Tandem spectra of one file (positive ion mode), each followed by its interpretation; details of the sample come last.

{"spectrum": "F1", "precursorMz": 784.4857, "charge": "1+", "m_z": [145.953,167.981,173.073,184.074,185.074,255.217,281.105,325.208,325.341,439.228,466.970,480.361,481.324,495.267,504.248,505.355,574.417,575.350,575.500,608.406,674.948,716.590,739.425,780.533,781.544,782.186,782.865,784.494], "I": [9,10,11,100,10,12,11,10,7,16,7,7,7,11,13,10,11,10,81,10,15,7,8,7,9,8,9,33], "label": ["","","","","","","","","","","","","","C30H40O4P+","C27H39NO6P+","","","C33H52O6P+","C37H67O4+","C34H59NO6P+ loss of C11H12O2","","","","","","","","C45H71NO8P+ (precursor)"]}
Call: Precursor ion composition C45H71NO8P+; no structure assigned. Retention time: 619 s.

{"spectrum": "F2", "precursorMz": 780.5524, "charge": "1+", "m_z": [183.043,184.075,185.078,185.993,210.055,220.017,226.961,341.013,355.196,355.217,390.263,418.984,505.264,560.519,566.521,575.494,576.505,599.501,599.998,605.245,626.991,643.478,692.531,715.546,716.965,778.511,778.638,778.679], "I": [5,100,7,7,6,8,5,7,4,4,6,6,6,3,7,3,4,8,5,4,4,5,3,5,6,5,6,7], "label": ["C12H7O2+","","","C6H5NO4P+","C13H8NO2+","C10H7NO3P+","","","","","C23H36NO4+","","","","","","","C39H67O4+ loss of C5H12NO4P","","","","","","","","","",""]}
Call: Lipid: PC 36:5 (C44H78NO8P, [M+H]+). Retention time: 630 s.

{"spectrum": "F3", "precursorMz": 780.5506, "charge": "1+", "m_z": [167.985,169.081,184.072,187.894,303.079,341.175,373.095,429.100,446.983,451.007,457.199,461.017,461.197,467.235,477.093,560.527,646.533,669.433,696.480,707.423,715.550,720.685,721.469,721.662,722.643,739.006,777.489,777.582], "I": [9,8,100,6,7,7,8,7,6,6,5,7,6,6,6,6,8,14,5,5,5,7,7,9,5,5,6,7], "label": ["","","C5H15NO4P+","","","C21H25O4+","","","","","C22H34O8P+","","","","","","C40H73NO3P+ loss of C4H6O5","","C42H67NO5P+ loss of C2H12O3","","","","","","","","",""]}
Call: Level 3: PC 36:5 | C44H78NO8P | [M+H]+. Retention time: 631 s.

{"spectrum": "F4", "precursorMz": 740.5179, "charge": "1+", "m_z": [119.085,151.101,176.068,211.030,235.146,245.239,246.233,263.235,307.189,315.185,315.883,319.256,327.911,412.331,434.316,454.969,492.990,599.448,599.503,606.461,621.273,637.469,673.026,675.027,686.856,687.138,723.629,737.495], "I": [90,77,73,57,88,60,78,65,50,56,85,61,62,62,49,48,49,49,100,53,100,53,79,76,89,84,60,52], "label": ["C9H11+","","","","C11H24O3P+","","","C18H31O+","C18H27O4+","","","","","","","","","","C39H67O4+ loss of C2H8NO4P","","","","","","","","",""]}
Call: Level 3: PE 36:4 | C41H74NO8P | [M+H]+. Retention time: 650 s.

{"spectrum": "F5", "precursorMz": 780.5565, "charge": "1+", "m_z": [120.966,124.996,135.001,167.974,176.992,183.834,184.050,184.073,186.065,226.949,306.899,321.233,356.059,389.268,394.266,430.922,431.206,439.222,444.081,460.989,563.212,598.496,613.075,617.364,642.563,645.097,776.511,778.580], "I": [10,7,12,21,11,8,13,100,9,16,7,13,7,7,7,7,12,8,8,7,7,7,12,12,10,7,6,8], "label": ["","","","","","","","C5H15NO4P+","","","","","","C24H37O4+","","","","C23H36O6P+","","","","","","","","","",""]}
Call: phosphatidylcholine; PC 36:5; C44H78NO8P; [M+H]+. Retention time: 653 s.

{"spectrum": "F6", "precursorMz": 780.5524, "charge": "1+", "m_z": [156.083,184.072,184.107,185.084,218.111,248.204,281.174,295.146,324.987,352.115,361.312,446.976,480.120,500.327,504.247,507.335,575.489,628.472,660.988,674.975,692.986,713.497,716.595,776.573,777.267,777.560,777.605,778.580], "I": [22,100,17,10,7,8,8,9,10,6,9,7,7,8,11,10,6,7,7,19,10,13,7,7,10,10,5,22], "label": ["","C5H15NO4P+","","","","","C16H25O4+","","","","C24H41O2+","","","","","","","","","","","","","","","","",""]}
Call: Level 3: PC 36:5 | C44H78NO8P | [M+H]+. Retention time: 654 s.

{"spectrum": "F7", "precursorMz": 780.5567, "charge": "1+", "m_z": [106.965,129.991,132.100,169.094,184.074,185.064,222.979,233.020,247.206,248.167,258.104,298.017,304.118,323.047,325.206,352.242,356.104,396.367,446.942,461.213,473.004,493.318,556.431,699.992,707.487,710.437,736.982,777.057], "I": [13,7,6,10,100,8,7,6,16,6,6,10,7,7,6,5,8,5,6,8,7,7,5,5,11,6,5,8], "label": ["","","C6H14NO2+","","C5H15NO4P+","","","C8H10O6P+","C17H27O+","","","","","","","","","","","","","","","","","","",""]}
Call: phosphatidylcholine; PC 36:5; C44H78NO8P; [M+H]+. Retention time: 656 s.

{"spectrum": "F8", "precursorMz": 780.5499, "charge": "1+", "m_z": [124.999,184.072,185.074,206.019,286.157,325.217,375.231,427.168,435.246,494.069,510.206,524.296,693.510,713.475,715.004,715.507,721.494,723.574,777.614,778.587], "I": [9,100,25,20,6,9,7,7,7,5,6,8,10,13,5,6,9,4,4,6], "label": ["C2H6O4P+","C5H15NO4P+","","","","C22H29O2+","","","","","","","","","","C43H72O6P+ loss of CH7NO2","","","",""]}
Call: Level 3: PC 36:5 | C44H78NO8P | [M+H]+. Retention time: 702 s.

{"spectrum": "F9", "precursorMz": 780.5534, "charge": "1+", "m_z": [149.139,158.964,184.073,226.953,232.113,285.020,325.205,518.327,520.329,537.242,602.527,675.406,699.983,702.907,704.436,713.490,713.560,714.455,714.574,722.633,724.670,731.768,744.585,762.033,778.589,778.816], "I": [11,9,100,7,9,9,8,7,9,7,6,10,7,9,8,6,4,11,5,7,8,5,4,6,12,11], "label": ["","","C5H15NO4P+","","C17H14N+","","","C26H49NO7P+","","","","","","","","C43H70O6P+ loss of CH9NO2","","","","","","","","","",""]}
Call: PC 36:5, C44H78NO8P, [M+H]+; phosphatidylcholine by its class-specific fragments. Retention time: 703 s.

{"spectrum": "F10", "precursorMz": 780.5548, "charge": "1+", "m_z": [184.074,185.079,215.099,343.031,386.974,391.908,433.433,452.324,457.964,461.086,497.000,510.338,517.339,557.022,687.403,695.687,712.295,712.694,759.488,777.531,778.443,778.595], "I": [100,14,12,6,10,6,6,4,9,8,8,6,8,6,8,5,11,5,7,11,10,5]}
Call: Lipid: PC 36:5 (C44H78NO8P, [M+H]+). Retention time: 714 s.

{"spectrum": "F11", "precursorMz": 740.5222, "charge": "1+", "m_z": [97.102,107.074,113.099,121.101,123.116,135.122,161.130,173.138,177.171,223.043,246.235,254.828,261.135,263.234,306.281,338.281,445.290,585.228,599.451,599.498,600.452,600.504,601.513,603.511,654.816,670.574,738.162,738.486], "I": [16,5,5,8,10,9,8,5,7,7,6,7,7,33,8,17,7,6,9,100,5,43,13,5,6,5,5,5], "label": ["C7H13+","","","C9H13+","C9H15+","","","","","","","","","","C20H36NO+","C17H41NO3P+","C20H46O8P+","","","","","","","C35H72O5P+ loss of C6H3NO3","","","",""]}
Call: Level 3: PE 36:4 | C41H74NO8P | [M+H]+. Only the total of carbons and double bonds is known. Retention time: 728 s.

{"spectrum": "F12", "precursorMz": 740.5209, "charge": "1+", "m_z": [95.086,97.065,123.116,123.132,137.140,147.115,149.068,153.122,155.186,164.010,175.147,193.162,200.959,218.107,245.229,261.227,263.236,264.236,306.283,337.276,381.014,599.502,600.506,601.509,603.532,625.001,636.962,737.475], "I": [5,3,6,4,2,3,2,3,3,4,8,4,2,3,6,3,16,3,9,10,2,100,58,10,5,2,3,4], "label": ["C7H11+","","C9H15+","","","","","","","","C13H19+","","","","","","C18H31O+","","","","","C39H67O4+ loss of C2H8NO4P","C35H71NO4P+ loss of C6H4O4","","C39H71O4+ loss of C2H4NO4P","","",""]}
Call: PE 36:4, C41H74NO8P, [M+H]+; phosphatidylethanolamine by its class-specific fragments. Retention time: 729 s.

{"spectrum": "F13", "precursorMz": 857.5153, "charge": "1+", "m_z": [226.956,263.239,283.018,284.022,313.266,415.215,575.507,576.508,577.517,597.491,600.512,857.521], "I": [3,4,100,8,2,2,14,7,4,3,2,15], "label": ["","","C6H13NaO9P+","","","","C37H67O4+","","","","","C43H79NaO13P+ (precursor)"]}
Call: C43H79NaO13P+; most likely C43H79O13P as [M+Na]+. No structure assigned. Class: Glycerophospholipids. Confidence 0.96. Retention time: 732 s.

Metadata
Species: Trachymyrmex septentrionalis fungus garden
MS platform: maXis
Study design: Fungus garden extracts from Trachymyrmex septentrionalis ant colonies were profiled by LC-MS/MS to test an ion identity networking workflow. The design is observational across colonies, with methanol blanks and a standard mix.
Extract: dichloromethane-methanol 2:1
Material: fungus garden
Method: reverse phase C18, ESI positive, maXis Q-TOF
Latitude and longitude as deposited: 33.08 N, 81.77 W
Study: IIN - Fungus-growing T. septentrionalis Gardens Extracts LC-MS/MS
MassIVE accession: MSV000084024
